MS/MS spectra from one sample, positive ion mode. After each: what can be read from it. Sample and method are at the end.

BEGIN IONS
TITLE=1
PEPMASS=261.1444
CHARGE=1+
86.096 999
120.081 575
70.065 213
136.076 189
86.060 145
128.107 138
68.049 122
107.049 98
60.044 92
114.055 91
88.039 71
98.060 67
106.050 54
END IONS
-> Ion C11H21N2O5+, likely [M+H]+ of C11H20N2O5; structure open. Confidence 0.93. RT 3.0 min.
Chance of each structure for C11H20N2O5 [M+H]+: Glu-Leu, CC(C)CC(NC(=O)C(N)CCC(=O)O)C(=O)O 0.27; glutamylisoleucine, CCC(C)C(NC(=O)C(N)CCC(=O)O)C(=O)O 0.06; none of these 0.67
Fragment ions: 60.044 C2H6NO+; 68.049 C4H6N+; 70.065 C4H8N+; 86.060 C4H8NO+; 86.096 C5H12N+; 88.039 C3H6NO2+; 98.060 C5H8NO+; 106.050 C3H8NO3+; 107.049 C7H7O+; 114.055 C5H8NO2+; 120.081 C8H10N+; 128.107 C7H14NO+; 136.076 C8H10NO+

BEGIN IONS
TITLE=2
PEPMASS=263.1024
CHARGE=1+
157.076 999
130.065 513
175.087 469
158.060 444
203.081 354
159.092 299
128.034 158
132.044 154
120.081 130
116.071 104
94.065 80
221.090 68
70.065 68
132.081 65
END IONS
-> Ion C13H15N2O4+, likely [M+H]+ of C13H14N2O4; structure open. Confidence 0.98. RT 3.4 min.
Chance of each structure for C13H14N2O4 [M+H]+: CC(=O)N1C(C(=O)O)CC2(O)c3ccccc3NC12 0.33; 2-acetamido-3-(2-oxo-1,3-dihydroindol-3-yl)propanoic acid, CC(=O)NC(CC1C(=O)Nc2ccccc21)C(=O)O 0.03; CC(=O)N1c2ccccc2C2(O)CC(C(=O)O)NC12 (in silico) 0.03; none of these 0.61
Fragment ions: 70.065 C4H8N+; 94.065 C6H8N+; 116.071 C5H10NO2+; 120.081 C8H10N+; 128.034 C5H6NO3+; 130.065 C9H8N+; 132.044 C8H6NO+; 132.081 C9H10N+; 157.076 C10H9N2+; 158.060 C10H8NO+; 159.092 C10H11N2+; 175.087 C10H11N2O+; 203.081 C11H11N2O2+

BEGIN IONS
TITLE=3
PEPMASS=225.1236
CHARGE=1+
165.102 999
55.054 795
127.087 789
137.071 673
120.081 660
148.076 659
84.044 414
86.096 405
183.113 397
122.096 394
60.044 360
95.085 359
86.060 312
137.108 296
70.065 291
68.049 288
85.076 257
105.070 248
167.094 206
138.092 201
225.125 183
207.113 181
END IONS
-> Tentative composition C11H17N2O3+. Confidence 0.85. RT 3.5 min.
Fragment ions: 55.054 C4H7+; 60.044 C2H6NO+; 68.049 C4H6N+; 70.065 C4H8N+; 84.044 C4H6NO+; 85.076 C4H9N2+; 86.060 C4H8NO+; 86.096 C5H12N+; 95.085 C7H11+; 105.070 C8H9+; 120.081 C8H10N+; 122.096 C8H12N+; 127.087 C6H11N2O+; 137.071 C7H9N2O+; 137.108 C8H13N2+; 138.092 C8H12NO+; 148.076 C9H10NO+; 165.102 C9H13N2O+; 167.094 C9H13NO2+•; 183.113 C9H15N2O2+; 207.113 C11H15N2O2+; 225.125 precursor

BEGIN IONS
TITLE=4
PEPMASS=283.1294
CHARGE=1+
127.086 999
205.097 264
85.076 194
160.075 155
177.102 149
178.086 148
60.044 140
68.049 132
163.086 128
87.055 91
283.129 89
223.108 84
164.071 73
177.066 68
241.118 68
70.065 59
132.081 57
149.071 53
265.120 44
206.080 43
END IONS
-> Ion C13H19N2O5+, likely [M+H]+ of C13H18N2O5; structure open. Confidence 0.87. RT 3.3 min.
Fragment ions: 60.044 C2H6NO+; 68.049 C4H6N+; 70.065 C4H8N+; 85.076 C4H9N2+; 87.055 C3H7N2O+; 127.086 C6H11N2O+; 132.081 C9H10N+; 149.071 C8H9N2O+; 160.075 C10H10NO+; 163.086 C9H11N2O+; 164.071 C9H10NO2+; 177.066 C9H9N2O2+; 177.102 C10H13N2O+; 178.086 C10H12NO2+; 205.097 C11H13N2O2+; 206.080 C11H12NO3+; 223.108 C11H15N2O3+; 241.118 C11H17N2O4+; 283.129 precursor

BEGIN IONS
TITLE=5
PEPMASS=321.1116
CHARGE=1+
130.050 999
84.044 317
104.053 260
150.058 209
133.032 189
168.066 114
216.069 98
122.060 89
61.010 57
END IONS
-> Ion C12H21N2O6S+, likely [M+H]+ of C12H20N2O6S; structure open. Confidence 1.00. RT 2.7 min.
Chance of each structure for C12H20N2O6S [M+H]+: CSCCC(NC(=O)CCC(NC(C)=O)C(=O)O)C(=O)O (in silico) 0.22; none of these 0.78
Fragment ions: 61.010 C2H5S+; 84.044 C4H6NO+; 104.053 C4H10NS+; 122.060 C7H8NO+; 130.050 C5H8NO3+; 133.032 C5H9O2S+; 150.058 C5H12NO2S+; 168.066 C8H10NO3+; 216.069 C9H14NO3S+

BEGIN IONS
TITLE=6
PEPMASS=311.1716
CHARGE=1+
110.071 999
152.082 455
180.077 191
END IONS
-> Ion C14H23N4O4+, likely [M+H]+ of C14H22N4O4; structure open. Confidence 0.99. RT 2.9 min.
Fragment ions: 110.071 C5H8N3+; 152.082 C7H10N3O+; 180.077 C8H10N3O2+

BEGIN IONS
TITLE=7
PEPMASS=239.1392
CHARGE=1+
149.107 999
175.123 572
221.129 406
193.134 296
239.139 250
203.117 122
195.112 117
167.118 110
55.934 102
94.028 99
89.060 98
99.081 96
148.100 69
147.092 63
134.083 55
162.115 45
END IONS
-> Ion C12H19N2O3+, likely [M+H]+ of C12H18N2O3; structure open. Confidence 0.93. RT 3.4 min.
Fragment ions: 94.028 C5H4NO+; 99.081 C6H11O+; 147.092 C9H11N2+; 149.107 C9H13N2+; 167.118 C9H15N2O+; 175.123 C11H15N2+; 193.134 C11H17N2O+; 195.112 C10H15N2O2+; 203.117 C12H15N2O+; 221.129 C12H17N2O2+; 239.139 precursor

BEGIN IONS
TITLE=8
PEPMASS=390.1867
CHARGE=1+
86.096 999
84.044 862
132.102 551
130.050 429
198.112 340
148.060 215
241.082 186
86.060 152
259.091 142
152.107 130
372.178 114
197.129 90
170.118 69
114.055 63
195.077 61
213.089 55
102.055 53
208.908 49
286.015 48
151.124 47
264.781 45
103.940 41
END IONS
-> Ion C16H28N3O8+, likely [M+H]+ of C16H27N3O8; structure open. Class: Carboxylic acids and derivatives. Confidence 0.99. RT 2.8 min.
Fragment ions: 84.044 C4H6NO+; 86.060 C4H8NO+; 86.096 C5H12N+; 102.055 C4H8NO2+; 114.055 C5H8NO2+; 130.050 C5H8NO3+; 132.102 C6H14NO2+; 148.060 C5H10NO4+; 152.107 C9H14NO+; 170.118 C9H16NO2+; 195.077 C9H11N2O3+; 197.129 C10H17N2O2+; 198.112 C10H16NO3+; 241.082 C10H13N2O5+; 259.091 C10H15N2O6+

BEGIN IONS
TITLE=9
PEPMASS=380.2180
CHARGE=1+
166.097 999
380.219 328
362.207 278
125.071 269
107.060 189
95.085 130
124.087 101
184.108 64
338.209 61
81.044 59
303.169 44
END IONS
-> Ion C19H30N3O5+, likely [M+H]+ of C19H29N3O5; structure open. Confidence 0.86. RT 2.8 min.
Fragment ions: 81.044 C4H5N2+; 95.085 C7H11+; 107.060 C6H7N2+; 124.087 C6H10N3+; 125.071 C6H9N2O+; 166.097 C8H12N3O+; 184.108 C8H14N3O2+; 303.169 C17H23N2O3+; 362.207 C19H28N3O4+; 380.219 precursor

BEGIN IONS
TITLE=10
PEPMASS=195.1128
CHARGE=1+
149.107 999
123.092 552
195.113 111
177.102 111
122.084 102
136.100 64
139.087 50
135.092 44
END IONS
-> Ion C10H15N2O2+, likely [M+H]+ of C10H14N2O2; structure open. Confidence 0.95. RT 3.6 min.
Chance of each structure for C10H14N2O2 [M+H]+: 4-(5,6-dimethylpyrazin-2-yl)butanoic acid, Cc1ncc(CCCC(=O)O)nc1C 0.10; Cc1cnc(C)c(CCCC(=O)O)n1 (in silico) 0.07; Cc1cnc(CCCC(=O)O)c(C)n1 (in silico) 0.04; none of these 0.79
Fragment ions: 122.084 C7H10N2+•; 123.092 C7H11N2+; 135.092 C8H11N2+; 139.087 C7H11N2O+; 149.107 C9H13N2+; 177.102 C10H13N2O+; 195.113 precursor

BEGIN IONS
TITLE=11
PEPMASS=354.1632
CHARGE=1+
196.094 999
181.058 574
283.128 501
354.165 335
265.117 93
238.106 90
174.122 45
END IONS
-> Not annotated. RT 2.9 min.

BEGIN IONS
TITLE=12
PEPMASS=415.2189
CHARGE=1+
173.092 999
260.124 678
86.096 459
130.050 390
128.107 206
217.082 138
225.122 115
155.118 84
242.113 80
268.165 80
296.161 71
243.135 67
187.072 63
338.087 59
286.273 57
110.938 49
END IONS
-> Composition C18H31N4O7+; not identified further. Confidence 0.99. RT 3.4 min.
Fragment ions: 86.096 C5H12N+; 128.107 C7H14NO+; 130.050 C5H8NO3+; 155.118 C8H15N2O+; 173.092 C7H13N2O3+; 187.072 C7H11N2O4+; 217.082 C8H13N2O5+; 225.122 C11H17N2O3+; 242.113 C10H16N3O4+; 260.124 C10H18N3O5+; 268.165 C13H22N3O3+

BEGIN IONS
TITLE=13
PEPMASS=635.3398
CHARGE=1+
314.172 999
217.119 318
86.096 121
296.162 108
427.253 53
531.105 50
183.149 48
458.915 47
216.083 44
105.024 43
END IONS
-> Ion C30H47N6O9+, likely [M+H]+ of C30H46N6O9; structure open. Confidence 0.91. RT 3.8 min.
Chance of each structure for C30H46N6O9 [M+H]+: CC(C)CC(NC(=O)C1CCCN1C(=O)C1CCC(=O)N1)C(=O)N1CCCC1C(=O)N1CCCC1C(=O)NC(C(=O)O)C(C)O (in silico) 0.13; CCC(C)C(NC(=O)C1CCCN1C(=O)C1CCC(=O)N1)C(=O)N1CCCC1C(=O)N1CCCC1C(=O)NC(C(=O)O)C(C)O (in silico) 0.03; none of these 0.84
Fragment ions: 86.096 C5H12N+; 183.149 C10H19N2O+; 216.083 C4H14N3O7+; 427.253 C20H35N4O6+

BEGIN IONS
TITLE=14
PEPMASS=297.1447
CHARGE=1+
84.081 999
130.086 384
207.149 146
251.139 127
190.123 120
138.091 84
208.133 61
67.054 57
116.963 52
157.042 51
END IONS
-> Composition C14H21N2O5+; not identified further. Confidence 0.99. RT 3.1 min.
Fragment ions: 67.054 C5H7+; 84.081 C5H10N+; 130.086 C6H12NO2+; 138.091 C8H12NO+; 190.123 C12H16NO+; 207.149 C12H19N2O+; 208.133 C12H18NO2+; 251.139 C13H19N2O3+

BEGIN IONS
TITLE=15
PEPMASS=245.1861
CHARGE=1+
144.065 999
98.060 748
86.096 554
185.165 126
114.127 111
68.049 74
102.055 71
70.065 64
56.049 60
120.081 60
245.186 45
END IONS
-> Ion C12H25N2O3+, likely [M+H]+ of C12H24N2O3; structure open. Confidence 0.97. RT 3.5 min.
Chance of each structure for C12H24N2O3 [M+H]+: CCCN(CCC)CCC(NC(C)=O)C(=O)O (in silico) 0.11; none of these 0.89
Fragment ions: 56.049 C3H6N+; 68.049 C4H6N+; 70.065 C4H8N+; 86.096 C5H12N+; 98.060 C5H8NO+; 102.055 C4H8NO2+; 114.127 C7H16N+; 120.081 C8H10N+; 144.065 C6H10NO3+; 185.165 C10H21N2O+; 245.186 precursor

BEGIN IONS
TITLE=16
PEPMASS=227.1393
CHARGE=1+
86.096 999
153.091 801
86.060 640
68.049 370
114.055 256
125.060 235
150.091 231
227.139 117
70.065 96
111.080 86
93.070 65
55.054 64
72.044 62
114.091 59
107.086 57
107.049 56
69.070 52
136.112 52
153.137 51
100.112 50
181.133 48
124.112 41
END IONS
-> Ion C11H19N2O3+, likely [M+H]+ of C11H18N2O3; structure open. Confidence 0.98. RT 2.9 min.
Chance of each structure for C11H18N2O3 [M+H]+: CC(C)CC1NC(=O)C2C(O)CCN2C1=O 0.11; none of these 0.89
Fragment ions: 55.054 C4H7+; 68.049 C4H6N+; 69.070 C5H9+; 70.065 C4H8N+; 72.044 C3H6NO+; 86.060 C4H8NO+; 86.096 C5H12N+; 93.070 C7H9+; 100.112 C6H14N+; 107.049 C7H7O+; 107.086 C8H11+; 111.080 C7H11O+; 114.055 C5H8NO2+; 114.091 C6H12NO+; 124.112 C8H14N+; 125.060 C7H9O2+; 136.112 C9H14N+; 150.091 C9H12NO+; 153.091 C9H13O2+; 153.137 C9H17N2+; 181.133 C10H17N2O+; 227.139 precursor

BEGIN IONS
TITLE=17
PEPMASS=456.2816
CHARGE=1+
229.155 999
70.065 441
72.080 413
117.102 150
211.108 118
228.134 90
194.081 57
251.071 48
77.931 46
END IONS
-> Composition C21H38N5O6+; not identified further. Confidence 1.00. RT 3.2 min.
Fragment ions: 70.065 C4H8N+; 72.080 C4H10N+; 117.102 C5H13N2O+; 194.081 C10H12NO3+; 211.108 C10H15N2O3+; 228.134 C10H18N3O3+; 229.155 C11H21N2O3+

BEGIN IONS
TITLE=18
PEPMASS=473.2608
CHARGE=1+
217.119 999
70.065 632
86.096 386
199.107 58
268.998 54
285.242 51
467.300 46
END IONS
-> Ion C21H37N4O8+, likely [M+H]+ of C21H36N4O8; structure open. Confidence 0.99. RT 3.7 min.
Fragment ions: 70.065 C4H8N+; 86.096 C5H12N+; 199.107 C9H15N2O3+; 217.119 C9H17N2O4+; 285.242 C17H33O3+

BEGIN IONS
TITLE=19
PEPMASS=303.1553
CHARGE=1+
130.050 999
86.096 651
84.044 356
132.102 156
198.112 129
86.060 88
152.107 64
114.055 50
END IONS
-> Ion C13H23N2O6+, likely [M+H]+ of C13H22N2O6; structure open. Class: Carboxylic acids and derivatives. Confidence 1.00. RT 3.6 min.
Chance of each structure for C13H22N2O6 [M+H]+: CC(=O)NC(CCC(=O)NC(CC(C)C)C(=O)O)C(=O)O (in silico) 0.19; none of these 0.81
Fragment ions: 84.044 C4H6NO+; 86.060 C4H8NO+; 86.096 C5H12N+; 114.055 C5H8NO2+; 130.050 C5H8NO3+; 132.102 C6H14NO2+; 152.107 C9H14NO+; 198.112 C10H16NO3+

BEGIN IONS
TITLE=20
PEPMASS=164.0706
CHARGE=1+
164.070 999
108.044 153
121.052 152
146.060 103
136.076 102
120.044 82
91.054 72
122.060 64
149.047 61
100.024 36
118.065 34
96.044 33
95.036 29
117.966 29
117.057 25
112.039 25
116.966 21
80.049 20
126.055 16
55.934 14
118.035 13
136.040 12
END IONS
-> Ion C9H10NO2+, likely [M+H]+ of C9H9NO2; structure open. Confidence 0.95. RT 3.4 min.
Chance of each structure for C9H9NO2 [M+H]+: 3,4-dihydro-2H-quinolizine-1,6-dione, O=C1CCCn2c1cccc2=O 0.18; 3-hydroxy-5-methyl-5,6-dihydrocyclopenta[b]pyridin-7-one, CC1CC(=O)c2ncc(O)cc21 0.14; none of these 0.68
Fragment ions: 80.049 C5H6N+; 91.054 C7H7+; 95.036 C5H5NO+•; 96.044 C5H6NO+; 108.044 C6H6NO+; 112.039 C5H6NO2+; 117.057 C8H7N+•; 118.065 C8H8N+; 120.044 C7H6NO+; 121.052 C7H7NO+•; 122.060 C7H8NO+; 126.055 C6H8NO2+; 136.040 C7H6NO2+; 136.076 C8H10NO+; 146.060 C9H8NO+; 149.047 C8H7NO2+•; 164.070 precursor

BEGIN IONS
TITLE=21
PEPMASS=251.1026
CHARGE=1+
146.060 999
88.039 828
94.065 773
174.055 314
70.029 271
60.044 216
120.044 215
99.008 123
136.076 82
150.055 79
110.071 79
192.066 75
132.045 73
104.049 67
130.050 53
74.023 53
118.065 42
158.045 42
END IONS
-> [M+H]+ of C12H14N2O4; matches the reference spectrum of CC(=O)NC(CC(=O)c1ccccc1N)C(=O)O. RT 3.9 min.
Fragment ions: 60.044 C2H6NO+; 70.029 C3H4NO+; 74.023 C2H4NO2+; 88.039 C3H6NO2+; 94.065 C6H8N+ (piece *c1ccccc1N); 99.008 C4H3O3+; 104.049 C7H6N+; 120.044 C7H6NO+ (piece *C(=O)c1ccccc1N); 130.050 C5H8NO3+ (piece *CC(NC(C)=O)C(=O)O); 132.045 C8H6NO+; 136.076 C8H10NO+ (piece *CC(=O)c1ccccc1N); 146.060 C9H8NO+; 150.055 C8H8NO2+; 158.045 C6H8NO4+ (piece *C(=O)CC(NC(C)=O)C(=O)O); 174.055 C10H8NO2+; 192.066 C10H10NO3+ (piece *C(CC(=O)c1ccccc1N)C(=O)O)

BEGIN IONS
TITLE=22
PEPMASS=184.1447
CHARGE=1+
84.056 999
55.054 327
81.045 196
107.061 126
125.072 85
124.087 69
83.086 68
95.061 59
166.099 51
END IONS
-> Ion C9H18N3O+, likely [M+H]+ of C9H17N3O; structure open. Confidence 0.93. RT 2.9 min.
Fragment ions: 55.054 C4H7+; 81.045 C4H5N2+; 83.086 C6H11+; 84.056 C3H6N3+; 95.061 C5H7N2+; 107.061 C6H7N2+; 124.087 C6H10N3+; 125.072 C6H9N2O+

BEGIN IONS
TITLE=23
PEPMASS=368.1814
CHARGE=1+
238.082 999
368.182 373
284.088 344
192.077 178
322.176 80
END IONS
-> Tentative composition C17H26N3O6+. Confidence 0.81. RT 3.5 min.
Fragment ions: 192.077 C9H10N3O2+; 238.082 C10H12N3O4+; 284.088 C11H14N3O6+; 322.176 C16H24N3O4+; 368.182 precursor

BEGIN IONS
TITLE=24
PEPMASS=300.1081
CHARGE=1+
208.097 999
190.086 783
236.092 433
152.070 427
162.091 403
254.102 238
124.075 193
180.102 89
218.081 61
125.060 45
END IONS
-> Ion C13H18NO7+, likely [M+H]+ of C13H17NO7; structure open. Confidence 0.93. RT 2.8 min.
Fragment ions: 124.075 C7H10NO+; 125.060 C7H9O2+; 152.070 C8H10NO2+; 162.091 C10H12NO+; 180.102 C10H14NO2+; 190.086 C11H12NO2+; 208.097 C11H14NO3+; 218.081 C12H12NO3+; 236.092 C12H14NO4+; 254.102 C12H16NO5+

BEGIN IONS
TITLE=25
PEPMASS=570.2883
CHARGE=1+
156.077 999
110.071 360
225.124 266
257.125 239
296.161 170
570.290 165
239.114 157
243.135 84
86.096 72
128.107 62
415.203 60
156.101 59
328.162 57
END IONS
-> Ion C24H40N7O9+, likely [M+H]+ of C24H39N7O9; structure open. Confidence 0.99. RT 2.8 min.
Fragment ions: 86.096 C5H12N+; 110.071 C5H8N3+; 128.107 C7H14NO+; 156.077 C6H10N3O2+; 156.101 C8H14NO2+; 225.124 C11H17N2O3+; 239.114 C10H15N4O3+; 243.135 C12H15N6+; 257.125 C10H17N4O4+; 296.161 C15H18N7+; 328.162 C13H22N5O5+; 570.290 precursor

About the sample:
Organism: Amycolatopsis japonicum
MS platform: Orbitrap ID-X
Preparation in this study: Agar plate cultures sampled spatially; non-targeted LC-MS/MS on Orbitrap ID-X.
Genotype: EDDS gene deletion mutant
Setting: agar plate
Title: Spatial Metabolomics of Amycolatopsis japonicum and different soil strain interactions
